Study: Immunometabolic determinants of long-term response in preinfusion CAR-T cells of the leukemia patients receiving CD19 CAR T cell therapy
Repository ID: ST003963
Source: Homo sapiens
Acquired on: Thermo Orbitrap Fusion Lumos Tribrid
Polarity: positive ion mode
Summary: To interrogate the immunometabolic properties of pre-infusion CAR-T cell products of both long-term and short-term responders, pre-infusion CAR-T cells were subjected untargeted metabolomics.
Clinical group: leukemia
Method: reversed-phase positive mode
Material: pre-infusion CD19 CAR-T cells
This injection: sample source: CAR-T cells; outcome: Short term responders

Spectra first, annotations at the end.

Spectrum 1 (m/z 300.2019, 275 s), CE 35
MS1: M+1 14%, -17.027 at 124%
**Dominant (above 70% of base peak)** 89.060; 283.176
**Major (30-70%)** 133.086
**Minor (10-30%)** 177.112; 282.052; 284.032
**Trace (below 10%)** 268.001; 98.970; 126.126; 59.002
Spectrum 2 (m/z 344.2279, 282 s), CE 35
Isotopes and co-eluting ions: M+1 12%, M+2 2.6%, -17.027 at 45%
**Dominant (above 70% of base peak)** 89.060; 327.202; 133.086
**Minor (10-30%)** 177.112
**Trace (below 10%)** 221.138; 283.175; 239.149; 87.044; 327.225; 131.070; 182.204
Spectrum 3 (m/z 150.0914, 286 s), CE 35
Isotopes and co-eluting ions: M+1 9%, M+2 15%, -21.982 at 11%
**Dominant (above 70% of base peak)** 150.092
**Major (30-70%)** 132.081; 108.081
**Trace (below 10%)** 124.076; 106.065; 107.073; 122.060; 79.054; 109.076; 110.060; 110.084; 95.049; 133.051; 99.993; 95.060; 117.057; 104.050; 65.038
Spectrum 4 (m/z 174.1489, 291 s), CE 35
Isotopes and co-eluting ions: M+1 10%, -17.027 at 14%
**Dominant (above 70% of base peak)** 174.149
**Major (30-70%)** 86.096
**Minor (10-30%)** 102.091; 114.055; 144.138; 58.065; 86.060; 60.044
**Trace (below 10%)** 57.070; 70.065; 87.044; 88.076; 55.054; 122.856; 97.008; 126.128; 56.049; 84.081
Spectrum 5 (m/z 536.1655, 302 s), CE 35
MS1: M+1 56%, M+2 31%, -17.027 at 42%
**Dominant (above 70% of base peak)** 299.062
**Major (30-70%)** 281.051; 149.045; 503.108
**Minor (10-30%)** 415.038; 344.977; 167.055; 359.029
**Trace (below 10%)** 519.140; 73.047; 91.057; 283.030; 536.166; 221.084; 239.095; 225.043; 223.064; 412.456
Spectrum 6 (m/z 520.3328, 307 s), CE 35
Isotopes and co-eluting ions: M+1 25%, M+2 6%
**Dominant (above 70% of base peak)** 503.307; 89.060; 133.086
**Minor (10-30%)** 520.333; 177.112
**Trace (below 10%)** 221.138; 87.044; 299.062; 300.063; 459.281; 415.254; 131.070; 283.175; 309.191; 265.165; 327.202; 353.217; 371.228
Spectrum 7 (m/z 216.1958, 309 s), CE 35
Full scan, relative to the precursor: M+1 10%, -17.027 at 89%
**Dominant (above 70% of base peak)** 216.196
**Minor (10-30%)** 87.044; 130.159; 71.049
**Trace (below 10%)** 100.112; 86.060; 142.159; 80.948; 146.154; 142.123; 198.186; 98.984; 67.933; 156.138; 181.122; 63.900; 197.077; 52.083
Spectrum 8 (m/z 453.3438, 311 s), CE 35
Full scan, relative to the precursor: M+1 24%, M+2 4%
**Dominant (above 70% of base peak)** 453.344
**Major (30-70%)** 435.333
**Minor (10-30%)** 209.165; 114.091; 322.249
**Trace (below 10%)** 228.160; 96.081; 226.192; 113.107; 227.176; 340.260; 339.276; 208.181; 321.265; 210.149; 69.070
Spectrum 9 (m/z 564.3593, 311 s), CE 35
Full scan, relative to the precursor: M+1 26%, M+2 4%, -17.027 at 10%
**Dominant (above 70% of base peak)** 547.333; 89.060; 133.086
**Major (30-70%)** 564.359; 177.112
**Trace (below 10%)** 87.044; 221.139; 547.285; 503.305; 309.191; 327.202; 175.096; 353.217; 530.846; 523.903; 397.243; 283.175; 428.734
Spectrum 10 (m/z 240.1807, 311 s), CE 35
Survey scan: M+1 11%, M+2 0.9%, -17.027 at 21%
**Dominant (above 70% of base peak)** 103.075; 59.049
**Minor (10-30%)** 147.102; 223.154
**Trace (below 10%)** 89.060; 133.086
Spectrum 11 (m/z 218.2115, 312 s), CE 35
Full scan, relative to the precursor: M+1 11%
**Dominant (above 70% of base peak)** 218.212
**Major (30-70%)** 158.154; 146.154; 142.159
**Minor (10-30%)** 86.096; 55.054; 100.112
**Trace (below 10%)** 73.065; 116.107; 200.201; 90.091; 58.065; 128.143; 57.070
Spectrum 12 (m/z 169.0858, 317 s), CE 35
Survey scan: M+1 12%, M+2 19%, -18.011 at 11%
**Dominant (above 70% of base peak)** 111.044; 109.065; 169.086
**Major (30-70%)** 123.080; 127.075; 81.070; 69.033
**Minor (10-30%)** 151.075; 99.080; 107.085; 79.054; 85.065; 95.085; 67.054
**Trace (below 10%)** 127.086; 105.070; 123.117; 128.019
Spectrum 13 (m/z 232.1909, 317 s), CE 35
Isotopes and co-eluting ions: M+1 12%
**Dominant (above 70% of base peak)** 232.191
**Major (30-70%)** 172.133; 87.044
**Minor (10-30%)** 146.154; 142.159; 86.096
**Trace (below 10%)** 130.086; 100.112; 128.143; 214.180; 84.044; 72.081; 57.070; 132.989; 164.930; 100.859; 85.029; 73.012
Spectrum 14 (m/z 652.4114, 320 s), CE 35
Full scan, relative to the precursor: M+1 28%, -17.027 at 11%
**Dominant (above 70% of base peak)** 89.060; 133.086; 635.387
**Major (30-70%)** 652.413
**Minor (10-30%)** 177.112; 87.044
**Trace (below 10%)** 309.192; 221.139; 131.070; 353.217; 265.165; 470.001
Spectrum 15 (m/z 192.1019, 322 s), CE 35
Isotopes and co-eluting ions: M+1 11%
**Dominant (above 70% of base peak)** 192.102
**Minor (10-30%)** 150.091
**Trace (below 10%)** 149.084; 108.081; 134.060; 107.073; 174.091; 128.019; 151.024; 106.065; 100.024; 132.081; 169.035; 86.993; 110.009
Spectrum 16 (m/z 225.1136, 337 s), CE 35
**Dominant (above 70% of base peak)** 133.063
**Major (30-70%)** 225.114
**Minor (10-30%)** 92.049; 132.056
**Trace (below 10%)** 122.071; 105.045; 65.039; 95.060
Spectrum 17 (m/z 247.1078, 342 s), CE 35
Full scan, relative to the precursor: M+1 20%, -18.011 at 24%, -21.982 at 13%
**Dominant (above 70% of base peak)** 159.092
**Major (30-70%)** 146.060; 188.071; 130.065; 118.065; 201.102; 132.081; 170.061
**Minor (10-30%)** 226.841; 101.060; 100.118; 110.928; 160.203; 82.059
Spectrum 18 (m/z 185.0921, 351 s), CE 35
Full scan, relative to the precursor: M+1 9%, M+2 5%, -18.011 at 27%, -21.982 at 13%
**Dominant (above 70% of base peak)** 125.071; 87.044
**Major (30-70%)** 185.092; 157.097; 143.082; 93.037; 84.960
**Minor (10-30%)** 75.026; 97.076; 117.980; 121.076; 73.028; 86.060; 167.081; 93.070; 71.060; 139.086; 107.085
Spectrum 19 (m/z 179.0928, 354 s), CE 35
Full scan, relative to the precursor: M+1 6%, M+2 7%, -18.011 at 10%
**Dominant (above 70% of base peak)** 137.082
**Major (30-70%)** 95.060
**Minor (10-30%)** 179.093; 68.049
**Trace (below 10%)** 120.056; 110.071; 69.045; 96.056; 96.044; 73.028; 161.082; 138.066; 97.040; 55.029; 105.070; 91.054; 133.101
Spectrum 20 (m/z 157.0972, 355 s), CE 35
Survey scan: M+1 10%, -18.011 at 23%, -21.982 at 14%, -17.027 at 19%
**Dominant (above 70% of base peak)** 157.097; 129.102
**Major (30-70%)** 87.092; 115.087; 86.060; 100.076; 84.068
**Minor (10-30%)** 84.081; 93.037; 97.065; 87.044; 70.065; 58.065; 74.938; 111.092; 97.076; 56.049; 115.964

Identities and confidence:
1 (300.2019): [M+NH4]+ of C12H26O7: Hexaethylene glycol, OCCOCCOCCOCCOCCOCCO. Class: Organooxygen compounds.
Assigned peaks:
89.060: C4H9O2+
133.086: C6H13O3+
283.176: C12H27O7+ loss of NH3
Chance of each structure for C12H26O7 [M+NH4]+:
Hexaethylene glycol, OCCOCCOCCOCCOCCOCCO: 0.92
other: 0.08
2 (344.2279): [M+NH4]+ of C14H30O8: heptaethylene glycol, OCCOCCOCCOCCOCCOCCOCCO. Class: Organooxygen compounds.
Assigned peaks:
89.060: C4H9O2+
133.086: C6H13O3+
177.112: C8H17O4+
239.149: C10H23O6+
283.175: C12H27O7+ loss of C2H7NO
327.202: C14H31O8+ loss of NH3
Chance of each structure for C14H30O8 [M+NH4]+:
heptaethylene glycol, OCCOCCOCCOCCOCCOCCOCCO: 0.95
other: 0.05
3 (150.0914): Ion C9H12NO+, likely [M+H]+ of C9H11NO; structure open.
Assigned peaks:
65.038: C5H5+ loss of C4H7NO
79.054: C6H7+ loss of C3H5NO
95.049: C6H7O+ loss of C3H5N
104.050: C7H6N+ loss of C2H6O
106.065: C7H8N+ loss of C2H4O
107.073: C7H9N+•
108.081: C7H10N+ loss of C2H2O
110.060: C6H8NO+ loss of C3H4
122.060: C7H8NO+ loss of C2H4
124.076: C7H10NO+ loss of C2H2
132.081: C9H10N+ loss of H2O
150.092: precursor
4 (174.1489): Composition C9H20NO2+; not identified further.
Assigned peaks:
55.054: C4H7+
56.049: C3H6N+
57.070: C4H9+
58.065: C3H8N+
60.044: C2H6NO+
70.065: C4H8N+
84.081: C5H10N+ loss of C4H10O2
86.060: C4H8NO+ loss of C5H12O
86.096: C5H12N+ loss of C4H8O2
87.044: C4H7O2+ loss of C5H13N
88.076: C4H10NO+ loss of C5H10O
102.091: C5H12NO+ loss of C4H8O
126.128: C8H16N+ loss of CH4O2
144.138: C8H18NO+ loss of CH2O
174.149: precursor
5 (536.1655): No annotation.
6 (520.3328): Tentative: undecaethylene glycol (C22H46O12, [M+NH4]+), O(CCOCCOCCOCCOCCO)CCOCCOCCOCCOCCOCCO, or a close isomer. Class: Organooxygen compounds.
Assigned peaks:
87.044: C4H7O2+
89.060: C4H9O2+
131.070: C6H11O3+
133.086: C6H13O3+
177.112: C8H17O4+
221.138: C10H21O5+
503.307: C22H47O12+ loss of NH3
520.333: precursor
7 (216.1958): Composition C12H26NO2+; not identified further.
Assigned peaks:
71.049: C4H7O+
86.060: C4H8NO+
87.044: C4H7O2+
100.112: C6H14N+
130.159: C8H20N+ loss of C4H6O2
142.123: C8H16NO+ loss of C4H10O
142.159: C9H20N+ loss of C3H6O2
146.154: C8H20NO+ loss of C4H6O
156.138: C9H18NO+ loss of C3H8O
198.186: C12H24NO+ loss of H2O
216.196: precursor
8 (453.3438): Composition C24H45N4O4+; not identified further. Class: Lactams.
Assigned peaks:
96.081: C6H10N+
113.107: C6H13N2+
114.091: C6H12NO+
209.165: C12H21N2O+
226.192: C12H24N3O+
227.176: C12H23N2O2+
228.160: C12H22NO3+
322.249: C18H32N3O2+
339.276: C18H35N4O2+
340.260: C18H34N3O3+
435.333: C24H43N4O3+ loss of H2O
453.344: precursor
9 (564.3593): Formula C24H50O13, ion [M+NH4]+. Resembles dodecaethylene glycol (OCCOCCOCCOCCOCCOCCOCCOCCOCCOCCOCCOCCO) but not peak for peak; possibly an isomer.
Assigned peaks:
87.044: C4H7O2+
89.060: C4H9O2+
133.086: C6H13O3+
175.096: C8H15O4+
177.112: C8H17O4+
221.139: C10H21O5+
309.191: C14H29O7+
503.305: C22H47O12+ loss of C2H7NO
547.333: C24H51O13+ loss of NH3
564.359: precursor
10 (240.1807): Tetraglyme, COCCOCCOCCOCCOC or a close isomer (C10H22O5, [M+NH4]+). Class: Organooxygen compounds.
Assigned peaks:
59.049: C3H7O+
89.060: C4H9O2+
103.075: C5H11O2+
147.102: C7H15O3+ loss of C3H11NO2
223.154: C10H23O5+ loss of NH3
Chance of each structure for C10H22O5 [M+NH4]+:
Tetraglyme, COCCOCCOCCOCCOC: 0.49
other: 0.51
11 (218.2115): Composition C12H28NO2+; not identified further.
Assigned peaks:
55.054: C4H7+
58.065: C3H8N+
73.065: C4H9O+
86.096: C5H12N+
90.091: C4H12NO+
100.112: C6H14N+
116.107: C6H14NO+
142.159: C9H20N+ loss of C3H8O2
146.154: C8H20NO+ loss of C4H8O
158.154: C9H20NO+ loss of C3H8O
200.201: C12H26NO+ loss of H2O
218.212: precursor
12 (169.0858): Composition C9H13O3+; not identified further.
Assigned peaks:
67.054: C5H7+
69.033: C4H5O+
79.054: C6H7+ loss of C3H6O3
81.070: C6H9+ loss of C3H4O3
85.065: C5H9O+ loss of C4H4O2
95.085: C7H11+ loss of C2H2O3
99.080: C6H11O+ loss of C3H2O2
105.070: C8H9+ loss of CH2O2 + H2O
107.085: C8H11+ loss of CH2O3
109.065: C7H9O+ loss of C2H4O2
111.044: C6H7O2+ loss of C3H6O
123.080: C8H11O+ loss of CH2O2
127.075: C7H11O2+ loss of C2H2O
151.075: C9H11O2+ loss of H2O
169.086: precursor
Chance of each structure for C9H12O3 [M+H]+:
3-methyl-2-(3-oxobutyl)-2H-furan-5-one, CC(=O)CCC1OC(=O)C=C1C: 0.18
Epoxyoxophorone, CC1(C)CC(=O)C2OC2(C)C1=O: 0.04
2-(3-oxobutyl)cyclopentane-1,3-dione, CC(=O)CCC1C(=O)CCC1=O: 0.03
CC(=O)CCC1=C(C)COC1=O (in silico): 0.03
other: 0.72
13 (232.1909): Ion C12H26NO3+, likely [M+H]+ of C12H25NO3; structure open.
Assigned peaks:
72.081: C4H10N+
84.044: C4H6NO+
86.096: C5H12N+
87.044: C4H7O2+
100.112: C6H14N+
128.143: C8H18N+
130.086: C6H12NO2+
142.159: C9H20N+ loss of C3H6O3
146.154: C8H20NO+ loss of C4H6O2
172.133: C9H18NO2+ loss of C3H8O
214.180: C12H24NO2+ loss of H2O
232.191: precursor
Chance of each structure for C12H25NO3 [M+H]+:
CCCC[N+]([O-])(CCCC)CCCC(=O)O (in silico): 0.18
other: 0.82
14 (652.4114): Tentative: HO-PEG14-OH (C28H58O15, [M+NH4]+), O(CCO)CCOCCOCCOCCOCCOCCOCCOCCOCCOCCOCCOCCOCCO, or a close isomer.
Assigned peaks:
87.044: C4H7O2+
89.060: C4H9O2+
131.070: C6H11O3+
133.086: C6H13O3+
177.112: C8H17O4+
221.139: C10H21O5+
309.192: C14H29O7+
353.217: C16H33O8+
635.387: C28H59O15+ loss of NH3
652.413: precursor
15 (192.1019): Composition C11H14NO2+; not identified further.
Assigned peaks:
106.065: C7H8N+ loss of C4H6O2
107.073: C7H9N+•
108.081: C7H10N+ loss of C4H4O2
132.081: C9H10N+ loss of C2H4O2
134.060: C8H8NO+ loss of C3H6O
149.084: C9H11NO+•
150.091: C9H12NO+ loss of C2H2O
174.091: C11H12NO+ loss of H2O
192.102: precursor
16 (225.1136): Ion C13H13N4+, likely [M+H]+ of C13H12N4; structure open.
Assigned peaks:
92.049: C6H6N+
122.071: C6H8N3+
132.056: C7H6N3+ loss of C6H7N
133.063: C7H7N3+•
225.114: precursor
Chance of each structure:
1-(1H-benzimidazol-2-yl)-2-phenylhydrazine, c1ccc(NNc2nc3ccccc3[nH]2)cc1 as [M+H]+: 0.29
1,5-Diphenylcarbazide, O=C(NNc1ccccc1)NNc1ccccc1 as [M+H-H2O]+: 0.04
other: 0.67
17 (247.1078): Tentative: N-Acetyltryptophan (C13H14N2O3, [M+H]+), CC(O)=NC(Cc1c[nH]c2ccccc12)C(=O)O, or a close isomer. Class: Organic acids and derivatives > Carboxylic acids and derivatives.
Assigned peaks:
118.065: C8H8N+
130.065: C9H8N+
132.081: C9H10N+
146.060: C9H8NO+
159.092: C10H11N2+ loss of C3H4O3
170.061: C11H8NO+ loss of C2H7NO2
188.071: C11H10NO2+ loss of C2H5NO
201.102: C12H13N2O+ loss of CH2O2
18 (185.0921): Tentative composition C8H13N2O3+.
Assigned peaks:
71.060: C3H7N2+
73.028: C3H5O2+
86.060: C4H8NO+ loss of C4H5NO2
87.044: C4H7O2+ loss of C4H6N2O
93.070: C7H9+ loss of CH4N2O3
97.076: C5H9N2+ loss of C3H4O3
121.076: C7H9N2+ loss of CH2O2 + H2O
125.071: C6H9N2O+ loss of C2H4O2
139.086: C7H11N2O+ loss of CH2O2
143.082: C6H11N2O2+ loss of C2H2O
157.097: C7H13N2O2+ loss of CO
167.081: C8H11N2O2+ loss of H2O
185.092: precursor
19 (179.0928): Composition C8H11N4O+; not identified further.
Assigned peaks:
68.049: C4H6N+
69.045: C3H5N2+
95.060: C5H7N2+ loss of C3H4N2O
96.044: C5H6NO+ loss of C3H5N3
96.056: C4H6N3+ loss of C4H5NO
110.071: C5H8N3+ loss of C3H3NO
120.056: C6H6N3+ loss of C2H5NO
137.082: C6H9N4+ loss of C2H2O
179.093: precursor
20 (157.0972): Composition C7H13N2O2+; not identified further.
Assigned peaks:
56.049: C3H6N+
58.065: C3H8N+ loss of C4H5NO2
70.065: C4H8N+ loss of C3H5NO2
84.081: C5H10N+ loss of C2H3NO2
86.060: C4H8NO+ loss of C3H5NO
87.044: C4H7O2+ loss of C3H6N2
87.092: C4H11N2+ loss of C3H2O2
97.065: C6H9O+ loss of CH4N2O
97.076: C5H9N2+ loss of C2H4O2
100.076: C5H10NO+ loss of C2H3NO
111.092: C6H11N2+ loss of CH2O2
115.087: C5H11N2O+ loss of C2H2O
129.102: C6H13N2O+ loss of CO
157.097: precursor
